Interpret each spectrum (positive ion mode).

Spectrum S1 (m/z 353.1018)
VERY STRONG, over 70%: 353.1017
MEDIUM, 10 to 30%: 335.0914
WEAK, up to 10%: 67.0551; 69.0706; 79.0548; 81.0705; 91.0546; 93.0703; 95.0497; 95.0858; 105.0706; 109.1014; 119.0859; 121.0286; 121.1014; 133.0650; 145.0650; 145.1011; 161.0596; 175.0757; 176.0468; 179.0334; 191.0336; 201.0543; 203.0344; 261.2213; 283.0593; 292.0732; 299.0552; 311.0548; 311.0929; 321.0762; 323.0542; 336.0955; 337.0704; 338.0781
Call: Ion formula C20H17O6+; adduct and structure open. Likely class: Flavonoids. Estimated probability 1.00. Energy setting: 27.5.
Annotated peaks: m/z 353.1017 C20H17O6+ precursor; m/z 338.0781 C19H14O6+•; m/z 337.0704 C19H13O6+ (loss of CH4); m/z 335.0914 C20H15O5+ (loss of H2O); m/z 321.0762 C19H13O5+ (loss of CH4O); m/z 311.0548 C17H11O6+ (loss of C3H6); m/z 299.0552 C16H11O6+ (loss of C4H6); m/z 292.0732 C18H12O4+•; m/z 203.0344 C11H7O4+ (loss of C9H10O2); m/z 201.0543 C12H9O3+ (loss of C8H8O3); m/z 191.0336 C10H7O4+ (loss of C10H10O2); m/z 179.0334 C9H7O4+ (loss of C11H10O2); m/z 175.0757 C11H11O2+ (loss of C9H6O4); m/z 161.0596 C10H9O2+ (loss of C10H8O4); m/z 145.0650 C10H9O+; m/z 133.0650 C9H9O+; m/z 121.0286 C7H5O2+; m/z 119.0859 C9H11+; m/z 105.0706 C8H9+; m/z 95.0497 C6H7O+; m/z 93.0703 C7H9+; m/z 91.0546 C7H7+; m/z 81.0705 C6H9+; m/z 79.0548 C6H7+; m/z 69.0706 C5H9+; m/z 67.0551 C5H7+

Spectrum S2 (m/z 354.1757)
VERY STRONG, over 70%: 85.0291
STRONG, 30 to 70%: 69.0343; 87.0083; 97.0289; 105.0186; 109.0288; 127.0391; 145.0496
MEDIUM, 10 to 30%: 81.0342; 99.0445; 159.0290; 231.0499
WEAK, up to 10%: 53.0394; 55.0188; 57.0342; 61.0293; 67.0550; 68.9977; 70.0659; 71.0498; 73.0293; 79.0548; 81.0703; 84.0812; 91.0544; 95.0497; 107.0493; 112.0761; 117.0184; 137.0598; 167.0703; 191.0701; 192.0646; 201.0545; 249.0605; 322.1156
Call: Likely formula C14H24O9 ([M+NH4]+, ion C14H28NO9+). Likely class: Fatty Acyls. Estimated probability 0.96. Energy setting: 27.5.
Annotated peaks: m/z 167.0703 C9H11O3+ (loss of C5H17NO6); m/z 159.0290 C6H7O5+ (loss of C8H21NO4); m/z 145.0496 C6H9O4+; m/z 127.0391 C6H7O3+; m/z 109.0288 C6H5O2+; m/z 105.0186 C3H5O4+; m/z 99.0445 C5H7O2+; m/z 97.0289 C5H5O2+; m/z 95.0497 C6H7O+; m/z 87.0083 C3H3O3+; m/z 85.0291 C4H5O2+; m/z 81.0342 C5H5O+; m/z 73.0293 C3H5O2+; m/z 71.0498 C4H7O+; m/z 69.0343 C4H5O+; m/z 67.0550 C5H7+; m/z 61.0293 C2H5O2+; m/z 57.0342 C3H5O+; m/z 55.0188 C3H3O+; m/z 53.0394 C4H5+
Structure candidates for C14H24O9 [M+NH4]+, most likely first: CC(C)CCOC1OC(COC(=O)CC(=O)O)C(O)C(O)C1O (in silico) 0.07; CCCCCOC1OC(COC(=O)CC(=O)O)C(O)C(O)C1O (in silico) 0.05; other 0.88

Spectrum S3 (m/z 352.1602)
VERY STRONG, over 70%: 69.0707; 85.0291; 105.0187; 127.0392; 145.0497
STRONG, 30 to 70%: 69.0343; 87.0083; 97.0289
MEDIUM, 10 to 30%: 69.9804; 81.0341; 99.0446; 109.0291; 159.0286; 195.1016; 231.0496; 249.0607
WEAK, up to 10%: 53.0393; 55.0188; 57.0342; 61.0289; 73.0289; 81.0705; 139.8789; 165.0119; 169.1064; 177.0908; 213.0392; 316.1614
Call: Likely formula C14H22O9 ([M+NH4]+, ion C14H26NO9+). Estimated probability 0.99. Energy setting: 27.5.
Annotated peaks: m/z 249.0607 C9H13O8+ (loss of C5H13NO); m/z 195.1016 C11H15O3+ (loss of C3H11NO6); m/z 177.0908 C11H13O2+ (loss of C3H13NO7); m/z 159.0286 C6H7O5+ (loss of C8H19NO4); m/z 145.0497 C6H9O4+; m/z 127.0392 C6H7O3+; m/z 109.0291 C6H5O2+; m/z 105.0187 C3H5O4+; m/z 99.0446 C5H7O2+; m/z 97.0289 C5H5O2+; m/z 87.0083 C3H3O3+; m/z 85.0291 C4H5O2+; m/z 81.0705 C6H9+; m/z 81.0341 C5H5O+; m/z 73.0289 C3H5O2+; m/z 69.0707 C5H9+; m/z 69.0343 C4H5O+; m/z 61.0289 C2H5O2+; m/z 57.0342 C3H5O+; m/z 55.0188 C3H3O+; m/z 53.0393 C4H5+
Structure candidates for C14H22O9 [M+NH4]+, most likely first: CC(C)=CCOC1OC(COC(=O)CC(=O)O)C(O)C(O)C1O (in silico) 0.10; C=CC(C)(C)OC1OC(COC(=O)CC(=O)O)C(O)C(O)C1O (in silico) 0.04; other 0.86

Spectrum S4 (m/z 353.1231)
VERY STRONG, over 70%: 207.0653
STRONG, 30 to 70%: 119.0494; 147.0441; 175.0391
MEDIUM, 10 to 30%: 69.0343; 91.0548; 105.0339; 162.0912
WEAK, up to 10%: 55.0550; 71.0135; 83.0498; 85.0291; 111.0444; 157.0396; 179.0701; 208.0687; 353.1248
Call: Ion formula C17H21O8+; adduct and structure open. Estimated probability 1.00. Energy setting: 27.5.
Annotated peaks: m/z 353.1248 C17H21O8+ precursor; m/z 207.0653 C11H11O4+ (loss of C6H10O4); m/z 175.0391 C10H7O3+ (loss of C7H14O5); m/z 147.0441 C9H7O2+; m/z 119.0494 C8H7O+; m/z 111.0444 C6H7O2+; m/z 105.0339 C7H5O+; m/z 91.0548 C7H7+; m/z 83.0498 C5H7O+; m/z 71.0135 C3H3O2+; m/z 69.0343 C4H5O+

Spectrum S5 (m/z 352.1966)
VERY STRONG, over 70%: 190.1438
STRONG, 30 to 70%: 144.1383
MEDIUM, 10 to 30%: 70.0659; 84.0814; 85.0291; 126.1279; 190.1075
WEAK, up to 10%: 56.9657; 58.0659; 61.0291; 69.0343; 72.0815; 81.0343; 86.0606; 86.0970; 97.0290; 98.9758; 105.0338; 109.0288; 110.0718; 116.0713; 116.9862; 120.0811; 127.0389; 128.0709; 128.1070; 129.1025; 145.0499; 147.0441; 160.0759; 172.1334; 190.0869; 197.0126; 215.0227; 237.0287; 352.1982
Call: Likely formula C15H29NO8 ([M+H]+, ion C15H30NO8+). Estimated probability 0.96. Energy setting: 27.5.
Annotated peaks: m/z 352.1982 C15H30NO8+ precursor; m/z 190.1438 C9H20NO3+ (loss of C6H10O5); m/z 190.1075 C8H16NO4+ (loss of C7H14O4); m/z 190.0869 C11H12NO2+ (loss of C4H18O6); m/z 172.1334 C9H18NO2+ (loss of C6H12O6); m/z 144.1383 C8H18NO+; m/z 128.0709 C6H10NO2+; m/z 127.0389 C6H7O3+; m/z 126.1279 C8H16N+; m/z 116.0713 C5H10NO2+; m/z 97.0290 C5H5O2+; m/z 86.0970 C5H12N+; m/z 85.0291 C4H5O2+; m/z 84.0814 C5H10N+; m/z 81.0343 C5H5O+; m/z 72.0815 C4H10N+; m/z 70.0659 C4H8N+; m/z 69.0343 C4H5O+

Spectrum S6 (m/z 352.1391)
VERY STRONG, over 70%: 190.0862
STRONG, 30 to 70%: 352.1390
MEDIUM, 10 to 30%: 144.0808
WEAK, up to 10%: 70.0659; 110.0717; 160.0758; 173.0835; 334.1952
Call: Likely formula C17H21NO7 ([M+H]+, ion C17H22NO7+). Estimated probability 0.94. Energy setting: 27.5.
Annotated peaks: m/z 352.1390 C17H22NO7+ precursor; m/z 190.0862 C11H12NO2+ (loss of C6H10O5); m/z 144.0808 C10H10N+
Structure candidates for C17H21NO7 [M+H]+, most likely first: Cn1c(=O)cc(COC2OC(CO)C(O)C(O)C2O)c2ccccc21 (in silico) 0.09; Cn1c(COC2OC(CO)C(O)C(O)C2O)cc(=O)c2ccccc21 (in silico) 0.08; other 0.83

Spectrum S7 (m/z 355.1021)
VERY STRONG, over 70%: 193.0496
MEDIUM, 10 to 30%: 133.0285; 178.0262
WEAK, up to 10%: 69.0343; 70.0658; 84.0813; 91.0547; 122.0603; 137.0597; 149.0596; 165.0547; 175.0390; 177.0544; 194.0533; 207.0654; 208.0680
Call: Formula C16H18O9, ion [M+H]+. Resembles Scopolin (COc1cc2ccc(=O)oc2cc1OC1OC(CO)C(O)C(O)C1O) but not peak for peak; possibly an isomer. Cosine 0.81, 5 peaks. Energy setting: 27.5.
Annotated peaks: m/z 193.0496 C10H9O4+ (loss of C6H10O5); m/z 178.0262 C9H6O4+•; m/z 149.0596 C9H9O2+; m/z 137.0597 C8H9O2+; m/z 133.0285 C8H5O2+

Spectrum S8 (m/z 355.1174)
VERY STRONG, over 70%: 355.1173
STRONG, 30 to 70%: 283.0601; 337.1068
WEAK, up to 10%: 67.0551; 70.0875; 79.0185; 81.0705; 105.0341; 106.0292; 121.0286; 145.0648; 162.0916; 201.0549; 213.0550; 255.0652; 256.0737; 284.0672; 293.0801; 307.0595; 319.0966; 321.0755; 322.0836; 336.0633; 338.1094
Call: Likely formula C20H18O6 ([M+H]+, ion C20H19O6+). Estimated probability 0.96. Energy setting: 27.5.
Annotated peaks: m/z 355.1173 C20H19O6+ precursor; m/z 337.1068 C20H17O5+ (loss of H2O); m/z 321.0755 C19H13O5+ (loss of CH6O); m/z 319.0966 C20H15O4+ (loss of 2 H2O); m/z 283.0601 C16H11O5+ (loss of C4H8O); m/z 213.0550 C13H9O3+ (loss of C7H10O3); m/z 201.0549 C12H9O3+ (loss of C8H10O3); m/z 121.0286 C7H5O2+; m/z 105.0341 C7H5O+; m/z 79.0185 C5H3O+

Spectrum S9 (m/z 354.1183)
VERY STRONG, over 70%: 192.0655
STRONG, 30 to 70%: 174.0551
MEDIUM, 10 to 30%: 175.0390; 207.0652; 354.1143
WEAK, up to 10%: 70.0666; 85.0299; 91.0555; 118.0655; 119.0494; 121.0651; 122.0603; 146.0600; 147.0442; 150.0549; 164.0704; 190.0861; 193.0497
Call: Ion formula C16H20NO8+; adduct and structure open. Estimated probability 1.00. Energy setting: 27.5.
Annotated peaks: m/z 207.0652 C11H11O4+ (loss of C5H9NO4); m/z 192.0655 C10H10NO3+ (loss of C6H10O5); m/z 175.0390 C10H7O3+ (loss of C6H13NO5); m/z 174.0551 C10H8NO2+ (loss of C6H12O6); m/z 150.0549 C8H8NO2+; m/z 147.0442 C9H7O2+; m/z 146.0600 C9H8NO+; m/z 119.0494 C8H7O+

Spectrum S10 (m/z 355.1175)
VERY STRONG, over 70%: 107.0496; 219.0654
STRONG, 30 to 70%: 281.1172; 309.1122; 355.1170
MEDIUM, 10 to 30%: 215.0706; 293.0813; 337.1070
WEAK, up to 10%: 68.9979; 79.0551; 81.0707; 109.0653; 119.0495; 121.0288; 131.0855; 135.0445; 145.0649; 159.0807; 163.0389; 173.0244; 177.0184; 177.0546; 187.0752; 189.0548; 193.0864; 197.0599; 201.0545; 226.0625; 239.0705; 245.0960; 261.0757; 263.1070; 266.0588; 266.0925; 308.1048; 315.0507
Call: Ion formula C20H19O6+; adduct and structure open. Estimated probability 1.00. Energy setting: 27.5.
Annotated peaks: m/z 355.1170 C20H19O6+ precursor; m/z 337.1070 C20H17O5+ (loss of H2O); m/z 309.1122 C19H17O4+ (loss of CH2O2); m/z 293.0813 C18H13O4+ (loss of C2H6O2); m/z 281.1172 C18H17O3+ (loss of C2H2O3); m/z 263.1070 C18H15O2+ (loss of C2H4O4); m/z 261.0757 C14H13O5+ (loss of C6H6O); m/z 239.0705 C15H11O3+ (loss of C5H8O3); m/z 219.0654 C12H11O4+ (loss of C8H8O2); m/z 215.0706 C13H11O3+ (loss of C7H8O3); m/z 197.0599 C13H9O2+ (loss of C7H10O4); m/z 193.0864 C11H13O3+ (loss of C9H6O3); m/z 187.0752 C12H11O2+ (loss of C8H8O4); m/z 177.0184 C9H5O4+ (loss of C11H14O2); m/z 159.0807 C11H11O+ (loss of C9H8O5); m/z 145.0649 C10H9O+; m/z 135.0445 C8H7O2+; m/z 121.0288 C7H5O2+; m/z 119.0495 C8H7O+; m/z 109.0653 C7H9O+; m/z 107.0496 C7H7O+; m/z 81.0707 C6H9+; m/z 79.0551 C6H7+

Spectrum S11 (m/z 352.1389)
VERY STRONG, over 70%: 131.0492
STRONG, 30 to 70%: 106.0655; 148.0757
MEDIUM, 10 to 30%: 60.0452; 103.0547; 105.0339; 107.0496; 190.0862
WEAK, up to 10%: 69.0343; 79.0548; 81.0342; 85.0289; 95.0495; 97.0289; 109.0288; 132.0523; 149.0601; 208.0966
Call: Ion formula C17H22NO7+; adduct and structure open. Estimated probability 0.95. Energy setting: 27.5.
Annotated peaks: m/z 190.0862 C11H12NO2+ (loss of C6H10O5); m/z 148.0757 C9H10NO+; m/z 131.0492 C9H7O+; m/z 107.0496 C7H7O+; m/z 106.0655 C7H8N+; m/z 105.0339 C7H5O+; m/z 103.0547 C8H7+; m/z 69.0343 C4H5O+; m/z 60.0452 C2H6NO+

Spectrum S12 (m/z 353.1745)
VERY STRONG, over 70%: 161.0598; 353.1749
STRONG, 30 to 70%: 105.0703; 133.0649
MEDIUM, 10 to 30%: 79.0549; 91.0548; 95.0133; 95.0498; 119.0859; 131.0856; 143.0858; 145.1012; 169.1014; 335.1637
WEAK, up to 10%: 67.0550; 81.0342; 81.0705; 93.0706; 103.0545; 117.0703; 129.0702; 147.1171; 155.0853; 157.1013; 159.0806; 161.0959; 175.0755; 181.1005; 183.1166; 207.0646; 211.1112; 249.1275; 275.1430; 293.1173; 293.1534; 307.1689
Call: Ion formula C22H25O4+; adduct and structure open. Estimated probability 0.99. Energy setting: 27.5.
Annotated peaks: m/z 353.1749 C22H25O4+ precursor; m/z 335.1637 C22H23O3+ (loss of H2O); m/z 307.1689 C21H23O2+ (loss of CH2O2); m/z 293.1534 C20H21O2+ (loss of C2H4O2); m/z 293.1173 C19H17O3+ (loss of C3H8O); m/z 275.1430 C20H19O+ (loss of C2H6O3); m/z 249.1275 C18H17O+ (loss of C4H8O3); m/z 211.1112 C15H15O+ (loss of C7H10O3); m/z 207.0646 C11H11O4+ (loss of C11H14); m/z 183.1166 C14H15+ (loss of C8H10O4); m/z 181.1005 C14H13+ (loss of C8H12O4); m/z 175.0755 C11H11O2+ (loss of C11H14O2); m/z 169.1014 C13H13+ (loss of C9H12O4); m/z 161.0959 C11H13O+ (loss of C11H12O3); m/z 161.0598 C10H9O2+ (loss of C12H16O2); m/z 159.0806 C11H11O+ (loss of C11H14O3); m/z 157.1013 C12H13+ (loss of C10H12O4); m/z 155.0853 C12H11+ (loss of C10H14O4); m/z 147.1171 C11H15+; m/z 145.1012 C11H13+; m/z 143.0858 C11H11+; m/z 133.0649 C9H9O+; m/z 131.0856 C10H11+; m/z 129.0702 C10H9+; m/z 119.0859 C9H11+; m/z 117.0703 C9H9+; m/z 105.0703 C8H9+; m/z 103.0545 C8H7+; m/z 95.0498 C6H7O+; m/z 95.0133 C5H3O2+; m/z 93.0706 C7H9+; m/z 91.0548 C7H7+; m/z 81.0705 C6H9+; m/z 81.0342 C5H5O+; m/z 79.0549 C6H7+; m/z 67.0550 C5H7+

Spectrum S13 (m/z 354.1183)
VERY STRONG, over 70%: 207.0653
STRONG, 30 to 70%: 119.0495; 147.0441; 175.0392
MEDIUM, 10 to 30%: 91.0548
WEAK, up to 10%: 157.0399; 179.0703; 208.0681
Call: Ion formula C16H20NO8+; adduct and structure open. Estimated probability 1.00. Energy setting: 27.5.
Annotated peaks: m/z 207.0653 C11H11O4+ (loss of C5H9NO4); m/z 175.0392 C10H7O3+ (loss of C6H13NO5); m/z 147.0441 C9H7O2+; m/z 119.0495 C8H7O+; m/z 91.0548 C7H7+

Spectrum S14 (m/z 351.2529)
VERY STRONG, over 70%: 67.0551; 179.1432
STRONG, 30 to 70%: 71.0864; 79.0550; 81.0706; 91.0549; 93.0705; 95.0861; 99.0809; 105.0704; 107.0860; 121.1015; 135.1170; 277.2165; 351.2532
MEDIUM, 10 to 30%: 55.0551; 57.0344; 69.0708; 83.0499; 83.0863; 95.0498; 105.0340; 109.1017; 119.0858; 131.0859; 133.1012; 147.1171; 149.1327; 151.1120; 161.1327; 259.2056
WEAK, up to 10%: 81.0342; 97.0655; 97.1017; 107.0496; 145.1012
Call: Ion formula C21H35O4+; adduct and structure open. Estimated probability 1.00. Energy setting: 27.5.
Annotated peaks: m/z 351.2532 C21H35O4+ precursor; m/z 277.2165 C18H29O2+ (loss of C3H6O2); m/z 259.2056 C18H27O+ (loss of C3H8O3); m/z 179.1432 C12H19O+ (loss of C9H16O3); m/z 161.1327 C12H17+ (loss of C9H18O4); m/z 151.1120 C10H15O+; m/z 149.1327 C11H17+; m/z 147.1171 C11H15+; m/z 145.1012 C11H13+; m/z 135.1170 C10H15+; m/z 133.1012 C10H13+; m/z 131.0859 C10H11+; m/z 121.1015 C9H13+; m/z 119.0858 C9H11+; m/z 109.1017 C8H13+; m/z 107.0860 C8H11+; m/z 107.0496 C7H7O+; m/z 105.0704 C8H9+; m/z 105.0340 C7H5O+; m/z 99.0809 C6H11O+; m/z 97.1017 C7H13+; m/z 97.0655 C6H9O+; m/z 95.0861 C7H11+; m/z 95.0498 C6H7O+; m/z 93.0705 C7H9+; m/z 91.0549 C7H7+; m/z 83.0863 C6H11+; m/z 83.0499 C5H7O+; m/z 81.0706 C6H9+; m/z 81.0342 C5H5O+; m/z 79.0550 C6H7+; m/z 71.0864 C5H11+; m/z 69.0708 C5H9+; m/z 67.0551 C5H7+; m/z 57.0344 C3H5O+; m/z 55.0551 C4H7+

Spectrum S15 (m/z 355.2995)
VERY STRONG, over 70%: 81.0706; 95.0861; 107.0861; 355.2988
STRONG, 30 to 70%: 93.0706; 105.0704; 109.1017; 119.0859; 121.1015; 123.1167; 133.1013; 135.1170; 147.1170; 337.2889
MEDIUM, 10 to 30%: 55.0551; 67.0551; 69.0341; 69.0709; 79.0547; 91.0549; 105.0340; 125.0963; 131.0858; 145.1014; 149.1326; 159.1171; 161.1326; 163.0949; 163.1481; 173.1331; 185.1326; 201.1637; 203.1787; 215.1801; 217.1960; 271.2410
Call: Ion formula C25H39O+; adduct and structure open. Estimated probability 0.99. Energy setting: 27.5.
Annotated peaks: m/z 355.2988 C25H39O+ precursor; m/z 337.2889 C25H37+ (loss of H2O); m/z 217.1960 C16H25+ (loss of C9H14O); m/z 215.1801 C16H23+ (loss of C9H16O); m/z 201.1637 C15H21+ (loss of C10H18O); m/z 185.1326 C14H17+ (loss of C11H22O); m/z 173.1331 C13H17+ (loss of C12H22O); m/z 163.1481 C12H19+ (loss of C13H20O); m/z 161.1326 C12H17+ (loss of C13H22O); m/z 159.1171 C12H15+ (loss of C13H24O); m/z 149.1326 C11H17+; m/z 147.1170 C11H15+; m/z 145.1014 C11H13+; m/z 135.1170 C10H15+; m/z 133.1013 C10H13+; m/z 131.0858 C10H11+; m/z 125.0963 C8H13O+; m/z 123.1167 C9H15+; m/z 121.1015 C9H13+; m/z 119.0859 C9H11+; m/z 109.1017 C8H13+; m/z 107.0861 C8H11+; m/z 105.0704 C8H9+; m/z 105.0340 C7H5O+; m/z 95.0861 C7H11+; m/z 93.0706 C7H9+; m/z 91.0549 C7H7+; m/z 81.0706 C6H9+; m/z 79.0547 C6H7+; m/z 69.0709 C5H9+; m/z 69.0341 C4H5O+; m/z 67.0551 C5H7+; m/z 55.0551 C4H7+

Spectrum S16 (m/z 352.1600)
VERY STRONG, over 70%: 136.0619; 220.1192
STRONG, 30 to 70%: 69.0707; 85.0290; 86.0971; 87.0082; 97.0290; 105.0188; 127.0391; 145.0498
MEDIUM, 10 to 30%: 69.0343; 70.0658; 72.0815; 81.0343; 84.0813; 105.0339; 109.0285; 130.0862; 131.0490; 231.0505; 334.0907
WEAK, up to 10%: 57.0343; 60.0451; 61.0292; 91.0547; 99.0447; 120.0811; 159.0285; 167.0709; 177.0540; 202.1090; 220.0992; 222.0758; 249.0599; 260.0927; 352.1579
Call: Ion formula C14H26NO9+; adduct and structure open. Estimated probability 0.98. Energy setting: 27.5.
Annotated peaks: m/z 352.1579 C14H26NO9+ precursor; m/z 249.0599 C9H13O8+ (loss of C5H13NO); m/z 222.0758 C11H12NO4+ (loss of C3H14O5); m/z 220.1192 C9H18NO5+ (loss of C5H8O4); m/z 177.0540 C10H9O3+ (loss of C4H17NO6); m/z 167.0709 C9H11O3+ (loss of C5H15NO6); m/z 159.0285 C6H7O5+ (loss of C8H19NO4); m/z 145.0498 C6H9O4+; m/z 131.0490 C9H7O+; m/z 127.0391 C6H7O3+; m/z 109.0285 C6H5O2+; m/z 105.0339 C7H5O+; m/z 105.0188 C3H5O4+; m/z 99.0447 C5H7O2+; m/z 97.0290 C5H5O2+; m/z 91.0547 C7H7+; m/z 87.0082 C3H3O3+; m/z 85.0290 C4H5O2+; m/z 81.0343 C5H5O+; m/z 69.0707 C5H9+; m/z 69.0343 C4H5O+; m/z 61.0292 C2H5O2+; m/z 57.0343 C3H5O+

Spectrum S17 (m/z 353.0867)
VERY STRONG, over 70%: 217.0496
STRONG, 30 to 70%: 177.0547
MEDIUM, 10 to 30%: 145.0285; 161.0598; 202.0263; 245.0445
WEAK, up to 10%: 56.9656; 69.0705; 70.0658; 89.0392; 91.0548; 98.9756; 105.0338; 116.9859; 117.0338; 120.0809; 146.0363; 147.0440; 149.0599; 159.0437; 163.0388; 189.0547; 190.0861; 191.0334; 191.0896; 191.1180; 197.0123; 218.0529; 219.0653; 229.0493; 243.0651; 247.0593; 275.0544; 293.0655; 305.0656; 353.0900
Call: Likely formula C16H16O9 ([M+H]+, ion C16H17O9+). Estimated probability 0.92. Energy setting: 27.5.
Annotated peaks: m/z 353.0900 C16H17O9+ precursor; m/z 293.0655 C14H13O7+ (loss of C2H4O2); m/z 275.0544 C14H11O6+ (loss of C2H6O3); m/z 245.0445 C13H9O5+ (loss of C3H8O4); m/z 217.0496 C12H9O4+ (loss of C4H8O5); m/z 202.0263 C11H6O4+•; m/z 177.0547 C10H9O3+ (loss of C6H8O6); m/z 163.0388 C9H7O3+ (loss of C7H10O6); m/z 161.0598 C10H9O2+ (loss of C6H8O7); m/z 149.0599 C9H9O2+; m/z 145.0285 C9H5O2+; m/z 117.0338 C8H5O+

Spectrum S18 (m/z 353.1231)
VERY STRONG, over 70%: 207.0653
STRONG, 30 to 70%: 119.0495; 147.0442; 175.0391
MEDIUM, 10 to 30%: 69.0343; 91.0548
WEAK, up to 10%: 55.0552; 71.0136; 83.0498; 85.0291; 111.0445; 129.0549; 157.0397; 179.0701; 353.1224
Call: Ion formula C17H21O8+; adduct and structure open. Likely class: Cinnamic acids and derivatives. Estimated probability 1.00. Energy setting: 27.5.
Annotated peaks: m/z 353.1224 C17H21O8+ precursor; m/z 207.0653 C11H11O4+ (loss of C6H10O4); m/z 175.0391 C10H7O3+ (loss of C7H14O5); m/z 147.0442 C9H7O2+; m/z 119.0495 C8H7O+; m/z 111.0445 C6H7O2+; m/z 91.0548 C7H7+; m/z 83.0498 C5H7O+; m/z 69.0343 C4H5O+

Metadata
Organism listed for the study: Citrus trifoliata
Acquired on: Q Exactive
Study: Reference metabolome of Citrus trifoliata, several tissues, redundant spectra removed
